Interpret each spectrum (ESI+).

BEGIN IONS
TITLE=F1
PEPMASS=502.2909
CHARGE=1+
120.966 6
195.002 9 C3H9NaO6P+
339.289 37 C21H39O3+ (loss of C2H7NNaO4P)
340.293 10
379.283 6 C21H40NaO4+ (loss of C2H6NO3P)
441.240 14
459.248 100 C21H41NaO7P+ (loss of C2H5N)
460.250 31
475.212 15
502.292 7 C23H46NNaO7P+ (precursor)
END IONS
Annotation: [M+Na]+ of LPE 18:1, C23H46NO7P; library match, given at the level the spectrum supports. Double-bond position and branching are not determined. Class: lysophosphatidylethanolamine. Retention time: 7.1 min.

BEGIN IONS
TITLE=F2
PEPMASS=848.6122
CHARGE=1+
238.254 8
250.254 100 C17H32N+
251.257 20
264.269 14 C18H34N+
268.263 15 C17H34NO+
488.484 11 C33H62NO+
506.494 58 C33H64NO2+
507.498 23
830.607 8
831.605 7
END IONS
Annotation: Ion C45H86NO13+, likely [M+H]+ of C45H85NO13; structure open. Likely class: Sphingolipids. (p = 0.99). Retention time: 9.8 min.

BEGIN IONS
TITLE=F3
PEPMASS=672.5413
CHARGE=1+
184.073 10
224.236 12
236.237 100 C16H30N+
237.239 19
254.248 13 C16H32NO+
264.269 31 C18H34N+
265.272 8
474.469 7
492.477 19 C32H62NO2+ (loss of C6H12O6)
654.530 6 C38H72NO7+ (loss of H2O)
END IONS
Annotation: Fragments are those of a hexosylceramide. Mass fits HexCer 32:1;O2, C38H73NO8, as [M+H]+. Retention time: 9.9 min.

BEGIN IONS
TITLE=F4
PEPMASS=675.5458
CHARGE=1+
184.073 100 C5H15NO4P+
185.078 12
238.252 7 C16H32N+
256.264 23 C16H34NO+
274.273 9
365.105 5
477.357 6
494.494 49 C32H64NO2+ (loss of C5H12NO4P)
495.494 19 C36H63+ (loss of CH13N2O6P)
512.503 12 C32H66NO3+ (loss of C5H10NO3P)
END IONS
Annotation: SM 32:1;O2, C37H75N2O6P, [M+H]+; sphingomyelin by its class-specific fragments. Retention time: 10.0 min.

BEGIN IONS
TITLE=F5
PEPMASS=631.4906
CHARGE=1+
85.101 3 C6H13+
265.253 3 C18H33O+
327.254 12 C19H35O4+
349.236 4 C19H34NaO4+
409.331 6 C25H45O4+
431.313 5 C25H44NaO4+
521.460 8
522.463 6
543.441 7 C35H59O4+ (loss of C2H9NaO2)
631.492 100 C37H68NaO6+ (precursor)
END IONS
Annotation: Ion C37H68NaO6+, likely [M+Na]+ of C37H68O6; structure open. Likely class: Glycerolipids. (p = 0.96). Retention time: 12.4 min.

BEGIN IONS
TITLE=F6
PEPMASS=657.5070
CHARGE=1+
211.205 5 C14H27O+
355.280 11
377.268 6 C23H37O4+
547.471 8
548.473 5
591.495 75 C35H68NaO5+ (loss of C4H2O)
592.495 20
657.505 100 C39H70NaO6+ (precursor)
END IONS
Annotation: Ion C39H70NaO6+, likely [M+Na]+ of C39H70O6; structure open. Likely class: Glycerolipids. (p = 0.91). Retention time: 12.5 min.

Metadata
Source given for the study: food metagenome
Mass spectrometer: maXis
Material: yogurt
Extract: ethanol
Method: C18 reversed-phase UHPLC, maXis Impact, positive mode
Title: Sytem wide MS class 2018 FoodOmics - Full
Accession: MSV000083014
